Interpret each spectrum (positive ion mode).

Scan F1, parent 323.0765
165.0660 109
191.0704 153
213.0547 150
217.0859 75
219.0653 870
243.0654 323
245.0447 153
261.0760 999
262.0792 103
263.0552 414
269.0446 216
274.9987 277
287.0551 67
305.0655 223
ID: Likely formula C15H14O8 ([M+H]+, ion C15H15O8+). (p = 0.99). RT = 213 s.
Possible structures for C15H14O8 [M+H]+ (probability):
  COc1cc(O)c(C(=O)O)c(C2=CC(=O)OC2(C)CC(=O)O)c1 0.32
  COc1cc(O)c2c(c1)C1(CC(=O)O)OC(=O)CC1(C)OC2=O 0.08
  COc1cc(O)c2c(c1)C(=CC(=O)O)C(C)(CC(=O)O)OC2=O 0.06
  something else 0.54
Peak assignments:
  m/z 305.0655 C15H13O7+ (H2O lost)
  m/z 287.0551 C15H11O6+ (2 H2O lost)
  m/z 269.0446 C15H9O5+ (3 H2O lost)
  m/z 263.0552 C13H11O6+ (C2H4O2 lost)
  m/z 261.0760 C14H13O5+ (CH2O3 lost)
  m/z 245.0447 C13H9O5+ (C2H6O3 lost)
  m/z 243.0654 C14H11O4+ (CH4O4 lost)
  m/z 219.0653 C12H11O4+ (C3H4O4 lost)
  m/z 217.0859 C13H13O3+ (C2H2O5 lost)
  m/z 213.0547 C13H9O3+ (C2H6O5 lost)
  m/z 191.0704 C11H11O3+ (C4H4O5 lost)

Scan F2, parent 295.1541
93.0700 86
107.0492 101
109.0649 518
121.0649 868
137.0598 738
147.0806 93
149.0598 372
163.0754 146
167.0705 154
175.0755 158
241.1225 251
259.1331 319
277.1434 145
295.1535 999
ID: Composition C16H23O5+; not identified further. (p = 1.00). RT = 213 s.
Peak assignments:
  m/z 295.1535 C16H23O5+ precursor
  m/z 277.1434 C16H21O4+ (H2O lost)
  m/z 259.1331 C16H19O3+ (2 H2O lost)
  m/z 241.1225 C16H17O2+ (3 H2O lost)
  m/z 175.0755 C11H11O2+ (C5H12O3 lost)
  m/z 167.0705 C9H11O3+ (C7H12O2 lost)
  m/z 163.0754 C10H11O2+ (C6H12O3 lost)
  m/z 149.0598 C9H9O2+ (C7H14O3 lost)
  m/z 147.0806 C10H11O+ (C6H12O4 lost)
  m/z 137.0598 C8H9O2+ (C8H14O3 lost)
  m/z 121.0649 C8H9O+ (C8H14O4 lost)
  m/z 109.0649 C7H9O+ (C9H14O4 lost)
  m/z 107.0492 C7H7O+ (C9H16O4 lost)
  m/z 93.0700 C7H9+

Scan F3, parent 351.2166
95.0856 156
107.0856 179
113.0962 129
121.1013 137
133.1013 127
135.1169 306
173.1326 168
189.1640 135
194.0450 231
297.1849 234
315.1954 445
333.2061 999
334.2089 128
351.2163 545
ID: Composition C20H31O5+; not identified further. (p = 1.00). RT = 214 s.
Peak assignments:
  m/z 351.2163 C20H31O5+ precursor
  m/z 333.2061 C20H29O4+ (H2O lost)
  m/z 315.1954 C20H27O3+ (2 H2O lost)
  m/z 297.1849 C20H25O2+ (3 H2O lost)
  m/z 189.1640 C14H21+ (C6H10O5 lost)
  m/z 173.1326 C13H17+ (C7H14O5 lost)
  m/z 135.1169 C10H15+
  m/z 113.0962 C7H13O+
  m/z 107.0856 C8H11+
  m/z 95.0856 C7H11+

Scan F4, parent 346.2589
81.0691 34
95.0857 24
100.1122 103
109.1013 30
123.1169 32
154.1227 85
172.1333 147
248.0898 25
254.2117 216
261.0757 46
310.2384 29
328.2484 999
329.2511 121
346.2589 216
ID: Likely formula C18H35NO5 ([M+H]+, ion C18H36NO5+). (p = 0.96). RT = 215 s.
Peak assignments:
  m/z 346.2589 C18H36NO5+ precursor
  m/z 328.2484 C18H34NO4+ (H2O lost)
  m/z 254.2117 C15H28NO2+ (C3H8O3 lost)
  m/z 172.1333 C9H18NO2+ (C9H18O3 lost)
  m/z 154.1227 C9H16NO+ (C9H20O4 lost)
  m/z 100.1122 C6H14N+

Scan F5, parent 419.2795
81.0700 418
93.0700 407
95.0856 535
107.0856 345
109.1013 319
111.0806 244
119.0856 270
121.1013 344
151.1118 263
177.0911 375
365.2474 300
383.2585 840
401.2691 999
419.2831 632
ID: Not annotated. RT = 216 s

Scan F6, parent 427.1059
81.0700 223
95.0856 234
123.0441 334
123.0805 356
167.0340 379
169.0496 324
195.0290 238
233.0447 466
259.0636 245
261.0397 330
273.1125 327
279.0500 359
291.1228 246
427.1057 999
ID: Composition C19H23O9S+; not identified further. (p = 0.99). RT = 216 s.
Peak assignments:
  m/z 427.1057 C19H23O9S+ precursor
  m/z 291.1228 C16H19O5+ (C3H4O4S lost)
  m/z 279.0500 C13H11O7+ (C6H12O2S lost)
  m/z 273.1125 C16H17O4+ (C3H6O5S lost)
  m/z 261.0397 C13H9O6+ (C6H14O3S lost)
  m/z 259.0636 C11H15O5S+ (C8H8O4 lost)
  m/z 233.0447 C12H9O5+ (C7H14O4S lost)
  m/z 195.0290 C9H7O5+
  m/z 169.0496 C8H9O4+
  m/z 167.0340 C8H7O4+
  m/z 123.0805 C8H11O+
  m/z 123.0441 C7H7O2+
  m/z 95.0856 C7H11+
  m/z 81.0700 C6H9+

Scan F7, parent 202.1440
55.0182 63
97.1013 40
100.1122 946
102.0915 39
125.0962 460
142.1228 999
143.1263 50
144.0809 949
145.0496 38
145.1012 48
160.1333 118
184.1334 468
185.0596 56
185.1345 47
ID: Likely formula C10H19NO3 ([M+H]+, ion C10H20NO3+). (p = 0.92). RT = 217 s.
Peak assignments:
  m/z 184.1334 C10H18NO2+ (H2O lost)
  m/z 160.1333 C8H18NO2+ (C2H2O lost)
  m/z 142.1228 C8H16NO+ (C2H4O2 lost)
  m/z 125.0962 C8H13O+ (C2H7NO2 lost)
  m/z 100.1122 C6H14N+ (C4H6O3 lost)
  m/z 55.0182 C3H3O+ (C7H17NO2 lost)

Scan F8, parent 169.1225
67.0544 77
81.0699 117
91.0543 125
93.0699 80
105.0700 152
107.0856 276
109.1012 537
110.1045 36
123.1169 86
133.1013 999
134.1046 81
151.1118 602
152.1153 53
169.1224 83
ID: Composition C10H17O2+; not identified further. May be an in-source fragment. (p = 1.00). RT = 217 s.
Peak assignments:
  m/z 169.1224 C10H17O2+ precursor
  m/z 151.1118 C10H15O+ (H2O lost)
  m/z 109.1012 C8H13+ (C2H4O2 lost)
  m/z 107.0856 C8H11+ (C2H6O2 lost)
  m/z 105.0700 C8H9+ (C2H8O2 lost)
  m/z 93.0699 C7H9+ (C3H8O2 lost)
  m/z 91.0543 C7H7+ (C3H10O2 lost)
  m/z 81.0699 C6H9+ (C4H8O2 lost)
  m/z 67.0544 C5H7+ (C5H10O2 lost)

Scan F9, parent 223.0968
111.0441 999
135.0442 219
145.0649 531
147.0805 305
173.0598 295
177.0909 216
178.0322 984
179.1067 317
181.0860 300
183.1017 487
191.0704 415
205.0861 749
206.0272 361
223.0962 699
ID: Likely formula C12H14O4 ([M+H]+, ion C12H15O4+). (p = 0.91). RT = 217 s.
Peak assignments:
  m/z 223.0962 C12H15O4+ precursor
  m/z 205.0861 C12H13O3+ (H2O lost)
  m/z 191.0704 C11H11O3+ (CH4O lost)
  m/z 181.0860 C10H13O3+ (C2H2O lost)
  m/z 179.1067 C11H15O2+ (CO2 lost)
  m/z 177.0909 C11H13O2+ (CH2O2 lost)
  m/z 173.0598 C11H9O2+ (CH6O2 lost)
  m/z 147.0805 C10H11O+ (C2H4O3 lost)
  m/z 145.0649 C10H9O+ (C2H6O3 lost)
  m/z 135.0442 C8H7O2+ (C4H8O2 lost)
  m/z 111.0441 C6H7O2+ (C6H8O2 lost)

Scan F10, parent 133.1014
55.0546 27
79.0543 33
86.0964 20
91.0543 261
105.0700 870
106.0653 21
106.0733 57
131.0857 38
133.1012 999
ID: Composition C10H13+; not identified further. (p = 1.00). RT = 217 s.
Peak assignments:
  m/z 105.0700 C8H9+ (C2H4 lost)
  m/z 91.0543 C7H7+ (C3H6 lost)

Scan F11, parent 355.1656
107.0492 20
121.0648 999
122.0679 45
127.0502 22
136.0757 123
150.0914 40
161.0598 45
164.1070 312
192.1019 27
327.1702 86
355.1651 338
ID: Composition C20H23N2O4+; not identified further. Class: Carboxylic acids and derivatives. (p = 1.00). RT = 218 s.
Peak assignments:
  m/z 355.1651 C20H23N2O4+ precursor
  m/z 327.1702 C19H23N2O3+ (CO lost)
  m/z 164.1070 C10H14NO+ (C10H9NO3 lost)
  m/z 161.0598 C10H9O2+ (C10H14N2O2 lost)
  m/z 150.0914 C9H12NO+
  m/z 136.0757 C8H10NO+
  m/z 121.0648 C8H9O+

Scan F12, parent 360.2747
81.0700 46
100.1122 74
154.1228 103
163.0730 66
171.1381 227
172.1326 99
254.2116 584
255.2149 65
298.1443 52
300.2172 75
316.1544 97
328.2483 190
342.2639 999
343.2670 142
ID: Likely formula C19H37NO5 ([M+H]+, ion C19H38NO5+). (p = 0.94). RT = 218 s.
Peak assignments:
  m/z 342.2639 C19H36NO4+ (H2O lost)
  m/z 328.2483 C18H34NO4+ (CH4O lost)
  m/z 300.2172 C16H30NO4+ (C3H8O lost)
  m/z 254.2116 C15H28NO2+ (C4H10O3 lost)
  m/z 172.1326 C9H18NO2+ (C10H20O3 lost)
  m/z 171.1381 C10H19O2+ (C9H19NO3 lost)
  m/z 154.1228 C9H16NO+
  m/z 100.1122 C6H14N+
  m/z 81.0700 C6H9+

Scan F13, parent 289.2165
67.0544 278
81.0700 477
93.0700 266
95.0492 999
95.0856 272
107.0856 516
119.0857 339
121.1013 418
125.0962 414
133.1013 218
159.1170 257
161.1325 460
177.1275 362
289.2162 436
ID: Composition C19H29O2+; not identified further. May be an in-source fragment. (p = 1.00). RT = 219 s.
Peak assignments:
  m/z 289.2162 C19H29O2+ precursor
  m/z 177.1275 C12H17O+ (C7H12O lost)
  m/z 161.1325 C12H17+ (C7H12O2 lost)
  m/z 159.1170 C12H15+ (C7H14O2 lost)
  m/z 125.0962 C8H13O+ (C11H16O lost)
  m/z 119.0857 C9H11+ (C10H18O2 lost)
  m/z 107.0856 C8H11+ (C11H18O2 lost)
  m/z 95.0856 C7H11+ (C12H18O2 lost)
  m/z 95.0492 C6H7O+ (C13H22O lost)
  m/z 93.0700 C7H9+ (C12H20O2 lost)
  m/z 81.0700 C6H9+
  m/z 67.0544 C5H7+

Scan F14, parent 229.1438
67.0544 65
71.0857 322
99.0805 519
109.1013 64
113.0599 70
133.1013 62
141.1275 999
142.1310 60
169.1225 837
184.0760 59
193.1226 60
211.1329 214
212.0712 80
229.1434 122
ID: Likely formula C12H20O4 ([M+H]+, ion C12H21O4+). (p = 0.86). RT = 220 s.
Possible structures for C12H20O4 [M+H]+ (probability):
  CCCCCC(=O)CCCC(=O)CC(=O)O (in silico) 0.13
  5,7-dioxododecanoic acid, CCCCCC(=O)CC(=O)CCCC(=O)O 0.05
  something else 0.82
Peak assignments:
  m/z 229.1434 C12H21O4+ precursor
  m/z 211.1329 C12H19O3+ (H2O lost)
  m/z 193.1226 C12H17O2+ (2 H2O lost)
  m/z 169.1225 C10H17O2+ (C2H4O2 lost)
  m/z 141.1275 C9H17O+ (C3H4O3 lost)
  m/z 113.0599 C6H9O2+ (C6H12O2 lost)
  m/z 109.1013 C8H13+ (C4H8O4 lost)
  m/z 99.0805 C6H11O+ (C6H10O3 lost)
  m/z 71.0857 C5H11+ (C7H10O4 lost)
  m/z 67.0544 C5H7+ (C7H14O4 lost)

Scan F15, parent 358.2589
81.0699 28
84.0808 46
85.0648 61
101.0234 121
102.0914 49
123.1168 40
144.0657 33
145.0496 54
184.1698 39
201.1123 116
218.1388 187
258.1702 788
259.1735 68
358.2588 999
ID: Likely formula C19H35NO5 ([M+H]+, ion C19H36NO5+). (p = 0.99). RT = 221 s.
Possible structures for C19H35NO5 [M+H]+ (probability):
  CCCCOC(=O)CCC(=O)OCCN1C(C)(C)CC(O)CC1(C)C (in silico) 0.20
  CC(C)COC(=O)CCC(=O)OCCN1C(C)(C)CC(O)CC1(C)C (in silico) 0.03
  something else 0.77
Peak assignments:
  m/z 358.2588 C19H36NO5+ precursor
  m/z 258.1702 C13H24NO4+ (C6H12O lost)
  m/z 218.1388 C10H20NO4+ (C9H16O lost)
  m/z 201.1123 C10H17O4+ (C9H19NO lost)
  m/z 184.1698 C11H22NO+ (C8H14O4 lost)
  m/z 145.0496 C6H9O4+
  m/z 144.0657 C6H10NO3+
  m/z 102.0914 C5H12NO+
  m/z 101.0234 C4H5O3+
  m/z 85.0648 C5H9O+
  m/z 84.0808 C5H10N+

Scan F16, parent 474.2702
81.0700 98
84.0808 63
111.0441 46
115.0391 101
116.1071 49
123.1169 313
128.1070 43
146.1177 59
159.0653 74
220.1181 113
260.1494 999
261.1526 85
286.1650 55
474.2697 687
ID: Likely formula C23H39NO9 ([M+H]+, ion C23H40NO9+). Class: Carboxylic acids and derivatives. (p = 0.92). RT = 222 s.
Possible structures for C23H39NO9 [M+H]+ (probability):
  COC(=O)CCC(=O)OCCOCCN1C(C)(C)CC(OC(=O)CCC(=O)OC)CC1(C)C (in silico) 0.22
  something else 0.78
Peak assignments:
  m/z 474.2697 C23H40NO9+ precursor
  m/z 286.1650 C14H24NO5+ (C9H16O4 lost)
  m/z 260.1494 C12H22NO5+
  m/z 220.1181 C9H18NO5+
  m/z 159.0653 C7H11O4+
  m/z 146.1177 C7H16NO2+
  m/z 128.1070 C7H14NO+
  m/z 116.1071 C6H14NO+
  m/z 115.0391 C5H7O3+
  m/z 111.0441 C6H7O2+
  m/z 84.0808 C5H10N+
  m/z 81.0700 C6H9+

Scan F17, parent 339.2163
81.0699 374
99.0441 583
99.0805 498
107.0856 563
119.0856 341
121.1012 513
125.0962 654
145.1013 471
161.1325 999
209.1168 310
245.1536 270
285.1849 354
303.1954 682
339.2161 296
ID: Composition C19H31O5+; not identified further. (p = 1.00). RT = 222 s.
Peak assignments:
  m/z 339.2161 C19H31O5+ precursor
  m/z 303.1954 C19H27O3+ (2 H2O lost)
  m/z 285.1849 C19H25O2+ (3 H2O lost)
  m/z 245.1536 C16H21O2+ (C3H10O3 lost)
  m/z 209.1168 C12H17O3+ (C7H14O2 lost)
  m/z 161.1325 C12H17+ (C7H14O5 lost)
  m/z 145.1013 C11H13+ (C8H18O5 lost)
  m/z 125.0962 C8H13O+
  m/z 119.0856 C9H11+
  m/z 107.0856 C8H11+
  m/z 99.0805 C6H11O+
  m/z 99.0441 C5H7O2+
  m/z 81.0699 C6H9+

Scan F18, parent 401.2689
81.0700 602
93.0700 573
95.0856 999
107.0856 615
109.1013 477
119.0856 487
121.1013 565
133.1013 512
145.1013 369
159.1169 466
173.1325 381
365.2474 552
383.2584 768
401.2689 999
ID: Composition C25H37O4+; not identified further. (p = 1.00). RT = 223 s.
Peak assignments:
  m/z 401.2689 C25H37O4+ precursor
  m/z 383.2584 C25H35O3+ (H2O lost)
  m/z 365.2474 C25H33O2+ (2 H2O lost)
  m/z 173.1325 C13H17+
  m/z 159.1169 C12H15+
  m/z 145.1013 C11H13+
  m/z 119.0856 C9H11+
  m/z 109.1013 C8H13+
  m/z 107.0856 C8H11+
  m/z 95.0856 C7H11+
  m/z 93.0700 C7H9+
  m/z 81.0700 C6H9+

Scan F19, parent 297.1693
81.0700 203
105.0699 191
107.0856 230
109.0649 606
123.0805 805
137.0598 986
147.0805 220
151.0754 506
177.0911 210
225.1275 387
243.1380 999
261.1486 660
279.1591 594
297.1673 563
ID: Unknown. RT = 224 s

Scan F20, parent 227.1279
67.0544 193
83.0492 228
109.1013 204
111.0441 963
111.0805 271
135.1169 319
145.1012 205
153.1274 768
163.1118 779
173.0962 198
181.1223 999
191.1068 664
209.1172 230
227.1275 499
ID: Likely formula C12H18O4 ([M+H]+, ion C12H19O4+). (p = 0.84). RT = 224 s.
Peak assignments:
  m/z 227.1275 C12H19O4+ precursor
  m/z 209.1172 C12H17O3+ (H2O lost)
  m/z 191.1068 C12H15O2+ (2 H2O lost)
  m/z 181.1223 C11H17O2+ (CH2O2 lost)
  m/z 173.0962 C12H13O+ (3 H2O lost)
  m/z 163.1118 C11H15O+ (CH2O2 + H2O lost)
  m/z 153.1274 C10H17O+ (C2H2O3 lost)
  m/z 145.1012 C11H13+ (CH6O4 lost)
  m/z 135.1169 C10H15+ (C2H4O4 lost)
  m/z 111.0805 C7H11O+ (C5H8O3 lost)
  m/z 111.0441 C6H7O2+ (C6H12O2 lost)
  m/z 109.1013 C8H13+ (C4H6O4 lost)
  m/z 83.0492 C5H7O+ (C7H12O3 lost)
  m/z 67.0544 C5H7+ (C7H12O4 lost)

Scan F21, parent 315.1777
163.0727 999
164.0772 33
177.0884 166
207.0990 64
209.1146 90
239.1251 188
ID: Composition C12H23N6O4+; not identified further. This ion alone may not settle the call. (p = 0.95). RT = 225 s.
Peak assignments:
  m/z 239.1251 C9H15N6O2+ (C3H8O2 lost)
  m/z 209.1146 C8H13N6O+ (C4H10O3 lost)
  m/z 163.0727 C6H7N6+ (C6H16O4 lost)

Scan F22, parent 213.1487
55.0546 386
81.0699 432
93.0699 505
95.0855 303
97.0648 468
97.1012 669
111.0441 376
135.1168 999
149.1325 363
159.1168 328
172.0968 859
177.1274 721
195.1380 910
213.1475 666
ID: Composition C12H21O3+; not identified further. (p = 1.00). RT = 225 s.
Peak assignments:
  m/z 213.1475 C12H21O3+ precursor
  m/z 195.1380 C12H19O2+ (H2O lost)
  m/z 177.1274 C12H17O+ (2 H2O lost)
  m/z 159.1168 C12H15+ (3 H2O lost)
  m/z 149.1325 C11H17+ (CH2O2 + H2O lost)
  m/z 135.1168 C10H15+ (C2H6O3 lost)
  m/z 111.0441 C6H7O2+ (C6H14O lost)
  m/z 97.1012 C7H13+ (C5H8O3 lost)
  m/z 97.0648 C6H9O+ (C6H12O2 lost)
  m/z 95.0855 C7H11+ (C5H10O3 lost)
  m/z 93.0699 C7H9+ (C5H12O3 lost)
  m/z 81.0699 C6H9+ (C6H12O3 lost)
  m/z 55.0546 C4H7+ (C8H14O3 lost)

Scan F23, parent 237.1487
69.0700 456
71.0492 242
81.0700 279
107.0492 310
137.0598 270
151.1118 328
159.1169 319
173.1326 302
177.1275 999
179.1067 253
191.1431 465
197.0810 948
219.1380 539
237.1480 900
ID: Composition C14H21O3+; not identified further. (p = 1.00). RT = 226 s.
Peak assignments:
  m/z 237.1480 C14H21O3+ precursor
  m/z 219.1380 C14H19O2+ (H2O lost)
  m/z 191.1431 C13H19O+ (CH2O2 lost)
  m/z 179.1067 C11H15O2+ (C3H6O lost)
  m/z 177.1275 C12H17O+ (C2H4O2 lost)
  m/z 173.1326 C13H17+ (CH2O2 + H2O lost)
  m/z 159.1169 C12H15+ (C2H6O3 lost)
  m/z 151.1118 C10H15O+ (C4H6O2 lost)
  m/z 137.0598 C8H9O2+ (C6H12O lost)
  m/z 107.0492 C7H7O+ (C7H14O2 lost)
  m/z 81.0700 C6H9+ (C8H12O3 lost)
  m/z 71.0492 C4H7O+ (C10H14O2 lost)
  m/z 69.0700 C5H9+ (C9H12O3 lost)

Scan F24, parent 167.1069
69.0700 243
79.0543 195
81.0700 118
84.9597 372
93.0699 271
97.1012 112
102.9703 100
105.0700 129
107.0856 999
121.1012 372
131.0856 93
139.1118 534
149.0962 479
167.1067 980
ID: Likely formula C10H14O2 ([M+H]+, ion C10H15O2+). (p = 0.75). RT = 226 s.
Peak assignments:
  m/z 167.1067 C10H15O2+ precursor
  m/z 149.0962 C10H13O+ (H2O lost)
  m/z 139.1118 C9H15O+ (CO lost)
  m/z 131.0856 C10H11+ (2 H2O lost)
  m/z 107.0856 C8H11+ (C2H4O2 lost)
  m/z 105.0700 C8H9+ (C2H6O2 lost)
  m/z 97.1012 C7H13+ (C3H2O2 lost)
  m/z 93.0699 C7H9+ (C3H6O2 lost)
  m/z 81.0700 C6H9+ (C4H6O2 lost)
  m/z 79.0543 C6H7+ (C4H8O2 lost)
  m/z 69.0700 C5H9+ (C5H6O2 lost)

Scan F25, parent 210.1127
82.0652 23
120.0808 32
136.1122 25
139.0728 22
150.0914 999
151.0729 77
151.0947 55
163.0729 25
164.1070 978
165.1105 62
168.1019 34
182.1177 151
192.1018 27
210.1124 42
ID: Composition C11H16NO3+; not identified further. (p = 1.00). RT = 227 s.
Peak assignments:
  m/z 210.1124 C11H16NO3+ precursor
  m/z 182.1177 C10H16NO2+ (CO lost)
  m/z 164.1070 C10H14NO+ (CH2O2 lost)
  m/z 150.0914 C9H12NO+ (C2H4O2 lost)

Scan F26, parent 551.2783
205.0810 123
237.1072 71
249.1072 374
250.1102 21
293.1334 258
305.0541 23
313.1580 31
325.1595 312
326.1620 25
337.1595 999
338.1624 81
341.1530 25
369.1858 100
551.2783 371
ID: No annotation. RT = 229 s

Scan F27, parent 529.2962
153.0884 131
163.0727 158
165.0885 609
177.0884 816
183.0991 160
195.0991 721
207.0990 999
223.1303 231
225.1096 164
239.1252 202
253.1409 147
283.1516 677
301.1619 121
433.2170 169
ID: Unknown. RT = 229 s

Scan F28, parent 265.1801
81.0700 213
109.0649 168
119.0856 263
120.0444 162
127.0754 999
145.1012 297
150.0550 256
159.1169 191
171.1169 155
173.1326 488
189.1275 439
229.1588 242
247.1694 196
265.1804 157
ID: Composition C16H25O3+; not identified further. (p = 1.00). RT = 230 s.
Peak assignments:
  m/z 265.1804 C16H25O3+ precursor
  m/z 247.1694 C16H23O2+ (H2O lost)
  m/z 229.1588 C16H21O+ (2 H2O lost)
  m/z 189.1275 C13H17O+ (C3H8O2 lost)
  m/z 173.1326 C13H17+ (C3H8O3 lost)
  m/z 171.1169 C13H15+ (C3H10O3 lost)
  m/z 159.1169 C12H15+ (C4H10O3 lost)
  m/z 145.1012 C11H13+ (C5H12O3 lost)
  m/z 127.0754 C7H11O2+ (C9H14O lost)
  m/z 119.0856 C9H11+ (C7H14O3 lost)
  m/z 109.0649 C7H9O+ (C9H16O2 lost)
  m/z 81.0700 C6H9+ (C10H16O3 lost)

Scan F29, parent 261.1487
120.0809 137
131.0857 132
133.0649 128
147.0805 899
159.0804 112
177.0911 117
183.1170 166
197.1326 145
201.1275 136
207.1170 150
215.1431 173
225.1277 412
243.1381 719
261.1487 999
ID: Precursor ion composition C16H21O3+; no structure assigned. RT = 230 s.
Peak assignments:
  m/z 261.1487 C16H21O3+ precursor
  m/z 243.1381 C16H19O2+ (H2O lost)
  m/z 225.1277 C16H17O+ (2 H2O lost)
  m/z 215.1431 C15H19O+ (CH2O2 lost)
  m/z 207.1170 C16H15+ (3 H2O lost)
  m/z 201.1275 C14H17O+ (C2H4O2 lost)
  m/z 197.1326 C15H17+ (CH2O2 + H2O lost)
  m/z 183.1170 C14H15+ (C2H6O3 lost)
  m/z 177.0911 C11H13O2+ (C5H8O lost)
  m/z 159.0804 C11H11O+ (C5H10O2 lost)
  m/z 147.0805 C10H11O+ (C6H10O2 lost)
  m/z 133.0649 C9H9O+ (C7H12O2 lost)
  m/z 131.0857 C10H11+ (C6H10O3 lost)

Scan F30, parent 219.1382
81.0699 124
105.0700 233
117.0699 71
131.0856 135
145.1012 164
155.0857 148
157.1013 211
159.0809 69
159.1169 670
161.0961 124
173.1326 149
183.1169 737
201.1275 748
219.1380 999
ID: Composition C14H19O2+; not identified further. (p = 1.00). RT = 231 s.
Peak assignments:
  m/z 219.1380 C14H19O2+ precursor
  m/z 201.1275 C14H17O+ (H2O lost)
  m/z 183.1169 C14H15+ (2 H2O lost)
  m/z 173.1326 C13H17+ (CH2O2 lost)
  m/z 161.0961 C11H13O+ (C3H6O lost)
  m/z 159.1169 C12H15+ (C2H4O2 lost)
  m/z 159.0809 C11H11O+ (C3H8O lost)
  m/z 157.1013 C12H13+ (C2H6O2 lost)
  m/z 155.0857 C12H11+ (C2H8O2 lost)
  m/z 145.1012 C11H13+ (C3H6O2 lost)
  m/z 131.0856 C10H11+ (C4H8O2 lost)
  m/z 117.0699 C9H9+ (C5H10O2 lost)
  m/z 105.0700 C8H9+ (C6H10O2 lost)
  m/z 81.0699 C6H9+ (C8H10O2 lost)

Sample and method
Source: Alternaria
MS platform: Q Exactive
Extract: ethyl acetate
Material: fungal culture extract
Time: 3 weeks
Method: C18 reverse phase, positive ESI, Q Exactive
Project: Chemical and Genetic Fungal Diversity
